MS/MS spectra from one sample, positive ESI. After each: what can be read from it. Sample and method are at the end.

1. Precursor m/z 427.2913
70.0652(999) C4H8N+; 72.0809(235) C4H10N+; 86.0964(196) C5H12N+; 159.0916(74) C10H11N2+; 169.1334(114) C9H17N2O+; 171.1494(142) C9H19N2O+; 185.1650(133) C10H21N2O+; 197.1282(136) C10H17N2O2+; 215.1389(840) C10H19N2O3+; 229.1546(829) C11H21N2O3+
Result: C21H39N4O5+; most likely C21H38N4O5 as [M+H]+. No structure assigned. Likely class: Polypeptides. (p = 0.95). RT 3.3 min.
Possible structures for C21H38N4O5 [M+H]+ (probability): CC(C)CC(NC(=O)C(N)C(C)C)C(=O)N1CCCC1C(=O)NC(C(=O)O)C(C)C (15%); CCC(C)C(NC(=O)C(N)C(C)C)C(=O)N1CCCC1C(=O)NC(C(=O)O)C(C)C (in silico) (7%); not listed (78%)

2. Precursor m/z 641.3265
70.0652(75) C4H8N+; 86.0964(83) C5H12N+; 233.0899(67) C10H14N2NaO3+; 385.1849(145); 413.1785(61); 414.1994(78); 431.1912(168); 528.2430(999) C24H35N5NaO7+; 529.2458(104); 641.3262(557) C30H46N6NaO8+ precursor
Result: C30H46N6NaO8+; most likely C30H46N6O8 as [M+Na]+. No structure assigned. Likely class: Polypeptides. (p = 0.99). RT 3.3 min.

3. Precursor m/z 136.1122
91.0543(109) C7H7+; 109.0649(7); 118.0652(8); 119.0494(16); 121.0885(39) C8H11N+•; 136.1121(999) C9H14N+ precursor
Result: The ion is C9H14N+. (p = 1.00). RT 3.2 min.

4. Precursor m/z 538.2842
324.1891(139) C14H27N3NaO4+; 349.2206(63) C16H30N4NaO3+; 421.2048(75) C18H30N4NaO6+; 439.2160(999) C18H32N4NaO7+; 440.2192(60); 538.2845(234) C23H41N5NaO8+ precursor
Result: C23H41N5NaO8+; most likely C23H41N5O8 as [M+Na]+. No structure assigned. Likely class: Carboxylic acids and derivatives. (p = 0.98). RT 3.2 min.

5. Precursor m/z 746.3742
70.0652(525) C4H8N+; 86.0963(234) C5H12N+; 150.0584(237) C5H12NO2S+; 157.1335(323) C8H17N2O+; 159.1129(323) C7H15N2O2+; 185.1285(393) C9H17N2O2+; 187.1076(544) C8H15N2O3+; 243.1339(179) C11H19N2O4+; 247.1108(954); 258.1448(999) C11H20N3O4+
Result: The ion is C32H56N7O11S+. Likely class: Carboxylic acids and derivatives. (p = 0.92). RT 3.3 min.

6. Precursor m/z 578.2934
70.0653(180) C4H8N+; 86.0964(260) C5H12N+; 87.0553(208) C3H7N2O+; 120.0807(109) C8H10N+; 132.0767(609) C4H10N3O2+; 209.0556(127) C9H9N2O4+; 226.0821(459) C9H12N3O4+; 243.1087(999) C9H15N4O4+; 263.1386(102) C14H19N2O3+; 356.1929(175) C15H26N5O5+
Result: C26H40N7O8+; most likely C26H39N7O8 as [M+H]+. No structure assigned. Likely class: Polypeptides. (p = 0.99). RT 3.1 min.
Possible structures for C26H39N7O8 [M+H]+ (probability): CC(C)CC(NC(=O)C(CCC(N)=O)NC(=O)C(N)CC(N)=O)C(=O)NC(Cc1ccccc1)C(=O)NCC(=O)O (in silico) (13%); not listed (87%)

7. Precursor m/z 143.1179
60.9580(53); 69.0700(262) C5H9+; 75.0554(406) C2H7N2O+; 84.9597(84); 86.0964(999) C5H12N+; 88.0231(55); 120.0236(122); 143.1179(261) C7H15N2O+ precursor
Result: The ion is C7H15N2O+. Likely class: Carboxylic acids and derivatives. May be an in-source fragment. (p = 1.00). RT 3.2 min.

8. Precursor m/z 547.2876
86.0964(100) C5H12N+; 120.0655(75) C4H10NO3+; 130.0651(77) C9H8N+; 159.0917(999) C10H11N2+; 170.0600(378) C11H8NO+; 187.0865(138) C11H11N2O+; 204.1131(385) C11H14N3O+; 215.1182(86) C13H15N2O+; 298.1183(412) C16H16N3O3+; 315.1447(256)
Result: C26H39N6O7+; most likely C26H38N6O7 as [M+H]+. No structure assigned. Likely class: Polypeptides. (p = 0.99). RT 3.2 min.

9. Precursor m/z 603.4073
70.0651(156) C4H8N+; 86.0964(305) C5H12N+; 132.1020(149) C6H14NO2+; 143.1179(999) C7H15N2O+; 171.1128(351) C8H15N2O2+
Result: The ion is C28H55N6O8+. (p = 0.98). RT 3.3 min.

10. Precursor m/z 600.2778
70.0653(220) C4H8N+; 86.0965(483) C5H12N+; 101.0711(102) C4H9N2O+; 130.0653(190) C9H8N+; 159.0917(999) C10H11N2+; 186.0874(154) C7H12N3O3+; 244.0926(262) C9H14N3O5+; 285.0865(213) C15H13N2O4+; 301.1139(434) C11H17N4O6+; 302.1131(136) C15H16N3O4+
Result: C28H38N7O8+; most likely C28H37N7O8 as [M+H]+. No structure assigned. Likely class: Carboxylic acids and derivatives. (p = 0.99). RT 3.4 min.

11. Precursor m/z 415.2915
86.0964(999) C5H12N+; 189.1231(157) C8H17N2O3+; 199.1804(556) C11H23N2O+; 227.1754(147) C12H23N2O2+
Result: C20H39N4O5+; most likely C20H38N4O5 as [M+H]+. No structure assigned. Likely class: Polypeptides. (p = 0.98). RT 3.4 min.

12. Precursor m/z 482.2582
70.0652(43) C4H8N+; 266.1481(35) C11H21N3NaO3+; 293.1577(45) C12H22N4NaO3+; 335.2048(116) C15H28N4NaO3+; 379.2315(196) C17H32N4NaO4+; 381.2100(92) C16H30N4NaO5+; 407.2262(53) C18H32N4NaO5+; 425.2373(72) C18H34N4NaO6+; 438.2319(527) C18H33N5NaO6+; 482.2582(999) C20H37N5NaO7+ precursor
Result: C20H37N5NaO7+; most likely C20H37N5O7 as [M+Na]+. No structure assigned. Likely class: Polypeptides. (p = 0.99). RT 3.2 min.

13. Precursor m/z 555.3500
70.0652(321) C4H8N+; 72.0808(75) C4H10N+; 86.0964(526) C5H12N+; 157.0972(53) C7H13N2O2+; 169.0971(62) C8H13N2O2+; 215.1389(999) C10H19N2O3+; 225.1596(67) C12H21N2O2+; 242.1498(55) C11H20N3O3+; 270.1809(258) C13H24N3O3+; 286.1759(59) C13H24N3O4+
Result: C26H47N6O7+; most likely C26H46N6O7 as [M+H]+. No structure assigned. Likely class: Polypeptides. (p = 0.99). RT 3.3 min.

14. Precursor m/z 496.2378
120.0807(63) C8H10N+; 150.0583(51); 191.1177(97) C11H15N2O+; 219.1126(65) C12H15N2O2+; 278.1837(94) C13H25N3NaO2+; 324.1890(59) C14H27N3NaO4+; 381.2104(999) C16H30N4NaO5+; 382.2138(76); 393.2104(119) C17H30N4NaO5+; 496.2372(470) C20H35N5NaO8+ precursor
Result: C20H35N5NaO8+; most likely C20H35N5O8 as [M+Na]+. No structure assigned. Likely class: Polypeptides. (p = 0.99). RT 3.2 min.

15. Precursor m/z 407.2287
83.0603(88) C4H7N2+; 84.0444(82) C4H6NO+; 86.0964(265) C5H12N+; 120.0808(655) C8H10N+; 129.0658(282) C5H9N2O2+; 166.0863(735) C9H12NO2+; 196.1444(999) C10H18N3O+; 197.1285(698) C10H17N2O2+; 214.1548(561) C10H20N3O2+; 224.1391(235) C11H18N3O2+
Result: C20H31N4O5+; most likely C20H30N4O5 as [M+H]+. No structure assigned. Likely class: Polypeptides. (p = 0.99). RT 3.3 min.
Possible structures for C20H30N4O5 [M+H]+ (probability): Gln-Leu-Phe, CC(C)CC(NC(=O)C(N)CCC(N)=O)C(=O)NC(Cc1ccccc1)C(=O)O (43%); Gln-Ile-Phe, CCC(C)C(NC(=O)C(N)CCC(N)=O)C(=O)NC(Cc1ccccc1)C(=O)O (12%); not listed (45%)

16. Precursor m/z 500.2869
70.0652(464) C4H8N+; 186.1277(42) C13H16N+; 215.1389(999) C10H19N2O3+; 241.1333(96) C15H17N2O+; 258.1599(147) C15H20N3O+
Result: The ion is C26H38N5O5+. Likely class: Polypeptides. (p = 0.99). RT 3.5 min.

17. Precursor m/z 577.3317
335.2043(67); 381.2107(111) C16H30N4NaO5+; 478.2634(995) C21H37N5NaO6+; 479.2662(107); 577.3317(999) C26H46N6NaO7+ precursor
Result: C26H46N6NaO7+; most likely C26H46N6O7 as [M+Na]+. No structure assigned. Likely class: Polypeptides. (p = 0.99). RT 3.3 min.

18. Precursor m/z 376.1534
85.0106(109) C4H5S+; 86.0964(791) C5H12N+; 102.0372(803) C4H8NS+; 132.1020(302) C6H14NO2+; 173.0744(353) C7H13N2OS+; 199.0537(233) C8H11N2O2S+; 201.1233(182) C9H17N2O3+; 217.0641(999) C8H13N2O3S+; 245.0589(372) C9H13N2O4S+; 247.1291(135) C10H19N2O5+
Result: C15H26N3O6S+; most likely C15H25N3O6S as [M+H]+. No structure assigned. (p = 0.98). RT 3.3 min.

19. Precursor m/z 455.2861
70.0652(999) C4H8N+; 86.0601(132) C4H8NO+; 86.0965(233) C5H12N+; 98.0601(70) C5H8NO+; 126.0551(87) C6H8NO2+; 183.1492(583) C10H19N2O+; 211.1440(234) C11H19N2O2+; 245.1495(661) C11H21N2O4+; 342.2021(508) C16H28N3O5+
Result: C22H39N4O6+; most likely C22H38N4O6 as [M+H]+. No structure assigned. (p = 0.96). RT 3.3 min.

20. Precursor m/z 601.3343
70.0652(428) C4H8N+; 72.0808(186) C4H10N+; 86.0964(285) C5H12N+; 130.0651(93) C9H8N+; 141.1022(420) C7H13N2O+; 187.0865(178) C11H11N2O+; 203.1025(999) C8H15N2O4+; 272.1754(413) C16H22N3O+; 300.1703(762) C17H22N3O2+; 302.1707(63) C13H24N3O5+
Result: The ion is C30H45N6O7+. Likely class: Polypeptides. (p = 1.00). RT 3.5 min.

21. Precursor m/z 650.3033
70.0652(436) C4H8N+; 156.0811(121) C11H10N+; 201.1021(160) C12H13N2O+; 203.1025(999) C8H15N2O4+; 258.1124(207) C15H16NO3+; 282.1595(122) C17H20N3O+; 292.1176(132) C15H18NO5+; 300.1704(223) C17H22N3O2+; 303.1333(72) C16H19N2O4+; 321.1440(134) C16H21N2O5+
Result: C30H44N5O11+; most likely C30H43N5O11 as [M+H]+. No structure assigned. (p = 0.90). RT 3.4 min.

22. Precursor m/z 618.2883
84.0444(350) C4H6NO+; 86.0964(516) C5H12N+; 101.0709(876) C4H9N2O+; 130.0651(476) C9H8N+; 132.1019(457) C6H14NO2+; 159.0918(999) C10H11N2+; 170.0600(440) C11H8NO+; 285.0867(478) C15H13N2O4+; 299.1710(598); 302.1137(307) C15H16N3O4+
Result: C28H40N7O9+; most likely C28H39N7O9 as [M+H]+. No structure assigned. Likely class: Polypeptides. (p = 1.00). RT 3.2 min.

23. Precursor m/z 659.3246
70.0652(999) C4H8N+; 86.0964(754) C5H12N+; 185.0920(251) C8H13N2O3+; 203.0660(70) C7H11N2O5+; 213.0868(921) C9H13N2O4+; 231.0975(74) C9H15N2O5+; 247.1288(208) C10H19N2O5+; 298.1407(57); 344.1814(619) C15H26N3O6+; 345.1850(52)
Result: The ion is C28H47N6O12+. (p = 1.00). RT 3.4 min.

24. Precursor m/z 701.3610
70.0652(454) C4H8N+; 72.0809(514) C4H10N+; 130.0652(576) C9H8N+; 169.1336(923) C9H17N2O+; 197.1284(963) C10H17N2O2+; 273.1344(999) C14H17N4O2+; 284.1026(300) C15H14N3O3+; 301.1292(649) C15H17N4O3+; 302.1705(442) C13H24N3O5+; 400.1977(320)
Result: C33H49N8O9+; most likely C33H48N8O9 as [M+H]+. No structure assigned. Likely class: Polypeptides. (p = 0.98). RT 3.3 min.
Possible structures for C33H48N8O9 [M+H]+ (probability): CC(C)C(NC(=O)C1CCCN1C(=O)C(NC(=O)C(Cc1c[nH]c2ccccc12)NC(=O)C(N)CC(N)=O)C(C)C)C(=O)NC(CO)C(=O)O (in silico) (13%); not listed (87%)

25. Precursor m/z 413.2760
70.0652(747) C4H8N+; 86.0964(215) C5H12N+; 157.1336(183) C8H17N2O+; 183.1492(54) C10H19N2O+; 185.1284(54) C9H17N2O2+; 229.1545(999) C11H21N2O3+; 230.1574(54)
Result: C20H37N4O5+; most likely C20H36N4O5 as [M+H]+. No structure assigned. Likely class: Polypeptides. (p = 0.99). RT 3.4 min.

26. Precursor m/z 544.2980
70.0652(999) C4H8N+; 86.0964(68) C5H12N+; 173.1284(237) C8H17N2O2+; 185.0920(276) C8H13N2O3+; 201.1233(55) C9H17N2O3+; 213.0868(700) C9H13N2O4+; 231.0975(68) C9H15N2O5+; 247.1286(163) C10H19N2O5+; 344.1814(416) C15H26N3O6+
Result: C24H42N5O9+; most likely C24H41N5O9 as [M+H]+. No structure assigned. (p = 1.00). RT 3.4 min.

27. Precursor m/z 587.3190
70.0652(999) C4H8N+; 130.0651(51) C9H8N+; 157.0972(212) C7H13N2O2+; 185.0920(633) C8H13N2O3+; 186.1276(59) C13H16N+; 205.1181(300) C8H17N2O4+; 241.1333(125) C15H17N2O+; 258.1599(202) C15H20N3O+; 284.1603(47) C13H22N3O4+; 302.1707(636) C13H24N3O5+
Result: The ion is C29H43N6O7+. Likely class: Polypeptides. (p = 0.98). RT 3.4 min.

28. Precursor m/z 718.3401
72.0809(120) C4H10N+; 86.0964(621) C5H12N+; 130.0651(320) C9H8N+; 159.0917(999) C10H11N2+; 170.0603(166) C11H8NO+; 187.0717(217); 245.0757(169) C7H11N5O5+•; 285.0869(488) C15H13N2O4+; 302.0998(468) C12H12N7O3+; 471.1512(181) C22H23N4O8+
Result: C33H48N7O11+; most likely C33H47N7O11 as [M+H]+. No structure assigned. Likely class: Polypeptides. (p = 0.94). RT 3.5 min.
Possible structures for C33H47N7O11 [M+H]+ (probability): CC(C)CC(NC(=O)CNC(=O)C(CCC(=O)O)NC(=O)C(CC(=O)O)NC(=O)C(N)Cc1c[nH]c2ccccc12)C(=O)NC(C(=O)O)C(C)C (in silico) (12%); not listed (88%)

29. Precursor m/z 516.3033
72.0808(81) C4H10N+; 86.0963(999) C5H12N+; 118.0861(173) C5H12NO2+; 173.0556(90) C6H9N2O4+; 199.1802(593) C11H23N2O+; 227.1750(169) C12H23N2O2+; 233.1128(108) C9H17N2O5+; 286.1392(111) C12H20N3O5+
Result: C23H42N5O8+; most likely C23H41N5O8 as [M+H]+. No structure assigned. Likely class: Polypeptides. (p = 1.00). RT 3.2 min.

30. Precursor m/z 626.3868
70.0652(410) C4H8N+; 72.0808(190) C4H10N+; 86.0964(691) C5H12N+; 169.0972(141) C8H13N2O2+; 169.1335(835) C9H17N2O+; 189.1233(145) C8H17N2O3+; 197.1284(999) C10H17N2O2+; 242.1496(90) C11H20N3O3+; 270.1810(396) C13H24N3O3+; 286.1759(776) C13H24N3O4+
Result: C29H52N7O8+; most likely C29H51N7O8 as [M+H]+. No structure assigned. Likely class: Polypeptides. (p = 0.92). RT 3.2 min.

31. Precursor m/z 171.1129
69.0700(58) C5H9+; 75.0553(305) C2H7N2O+; 86.0964(999) C5H12N+; 143.1179(520) C7H15N2O+; 148.9771(57)
Result: The ion is C8H15N2O2+. Likely class: Carboxylic acids and derivatives. (p = 1.00). RT 3.2 min.
Possible structures (probability): Gly-Ile, CCC(C)C(NC(=O)CN)C(=O)O as [M+H-H2O]+ (30%); CCC(C)C1NC(=O)CNC1=O as [M+H]+ (7%); Gly-Leu, CC(C)CC(NC(=O)CN)C(=O)O as [M+H-H2O]+ (3%); not listed (60%)

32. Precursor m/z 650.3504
86.0964(999) C5H12N+; 120.0808(209) C8H10N+; 172.0716(146) C6H10N3O3+; 176.1070(137) C11H14NO+; 187.1441(120) C9H19N2O2+; 221.1283(248) C12H17N2O2+; 228.1342(106) C10H18N3O3+; 231.1127(260) C13H15N2O2+; 249.1233(238) C13H17N2O3+; 271.1398(103) C11H19N4O4+
Result: The ion is C30H48N7O9+. Likely class: Polypeptides. (p = 0.97). RT 3.4 min.

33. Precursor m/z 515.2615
70.0652(675) C4H8N+; 72.0809(598) C4H10N+; 86.0965(877) C5H12N+; 130.0652(584) C9H8N+; 159.0912(235) C10H11N2+; 215.1391(773) C10H19N2O3+; 229.1541(257) C11H21N2O3+; 273.1342(999); 284.1020(299) C13H12N6O2+•; 301.1291(460) C15H17N4O3+
Result: C25H35N6O6+; most likely C25H34N6O6 as [M+H]+. No structure assigned. (p = 1.00). RT 3.4 min.
Possible structures for C25H34N6O6 [M+H]+ (probability): CC(C)C(NC(=O)C(Cc1c[nH]c2ccccc12)NC(=O)C(N)CC(N)=O)C(=O)N1CCCC1C(=O)O (in silico) (23%); not listed (77%)

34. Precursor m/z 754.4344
70.0653(356) C4H8N+; 72.0808(205) C4H10N+; 171.1126(132) C8H15N2O2+; 185.1648(115) C10H21N2O+; 199.1075(167) C9H15N2O3+; 213.1600(102) C11H21N2O2+; 229.1546(999) C11H21N2O3+; 296.1237(114) C13H18N3O5+; 314.1342(132) C13H20N3O6+; 328.1864(137) C15H26N3O5+
Result: The ion is C35H60N7O11+. (p = 0.97). RT 3.4 min.

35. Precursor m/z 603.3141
86.0964(316) C5H12N+; 130.0651(228) C9H8N+; 159.0917(679) C10H11N2+; 186.1278(226) C13H16N+; 201.1231(551) C9H17N2O3+; 241.1335(506) C15H17N2O+; 258.1601(999) C15H20N3O+; 366.1446(222) C20H20N3O4+; 384.1552(549) C20H22N3O5+; 401.1811(237) C20H25N4O5+
Result: C29H43N6O8+; most likely C29H42N6O8 as [M+H]+. No structure assigned. (p = 0.99). RT 3.5 min.
Possible structures for C29H42N6O8 [M+H]+ (probability): CCC(C)C(NC(=O)C(CC(=O)O)NC(=O)C(NC(=O)C(N)Cc1c[nH]c2ccccc12)C(C)C)C(=O)NC(C)C(=O)O (in silico) (8%); CC(C)CC(NC(=O)C(CC(=O)O)NC(=O)C(NC(=O)C(N)Cc1c[nH]c2ccccc12)C(C)C)C(=O)NC(C)C(=O)O (in silico) (7%); not listed (85%)

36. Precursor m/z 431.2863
70.0652(151) C4H8N+; 72.0808(65) C4H10N+; 86.0964(999) C5H12N+; 101.0710(71) C4H9N2O+; 143.1180(55) C7H15N2O+; 157.1336(88) C8H17N2O+; 173.1285(976) C8H17N2O2+; 185.1649(63) C10H21N2O+; 201.1233(536) C9H17N2O3+; 231.1705(293) C11H23N2O3+
Result: C20H39N4O6+; most likely C20H38N4O6 as [M+H]+. No structure assigned. (p = 0.98). RT 3.2 min.

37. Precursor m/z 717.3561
84.0444(181) C4H6NO+; 86.0964(337) C5H12N+; 101.0709(476) C4H9N2O+; 130.0651(217) C9H8N+; 159.0916(999) C10H11N2+; 186.0871(217) C7H12N3O3+; 285.0867(290) C15H13N2O4+; 299.1710(213); 301.1138(438); 302.1134(273) C15H16N3O4+
Result: C33H49N8O10+; most likely C33H48N8O10 as [M+H]+. No structure assigned. Likely class: Polypeptides. (p = 0.98). RT 3.4 min.
Possible structures for C33H48N8O10 [M+H]+ (probability): CC(C)CC(NC(=O)CNC(=O)C(CCC(N)=O)NC(=O)C(CC(=O)O)NC(=O)C(N)Cc1c[nH]c2ccccc12)C(=O)NC(C(=O)O)C(C)C (in silico) (12%); not listed (88%)

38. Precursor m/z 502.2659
70.0653(300) C4H8N+; 83.0603(104) C4H7N2+; 86.0964(114) C5H12N+; 229.1546(321) C11H21N2O3+; 246.1236(999) C13H16N3O2+; 247.1294(48); 274.1185(247) C14H16N3O3+
Result: The ion is C25H36N5O6+. (p = 0.95). RT 3.1 min.

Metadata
Source given for the study: Mammalia
Mass spectrometer: Q Exactive
Study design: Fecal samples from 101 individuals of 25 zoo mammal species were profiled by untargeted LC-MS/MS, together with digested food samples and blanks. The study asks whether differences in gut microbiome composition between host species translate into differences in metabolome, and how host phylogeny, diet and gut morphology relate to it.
Method: LC-MS/MS, Q Exactive, DDA
Material: in vitro digested food
Extract: 50% methanol
Data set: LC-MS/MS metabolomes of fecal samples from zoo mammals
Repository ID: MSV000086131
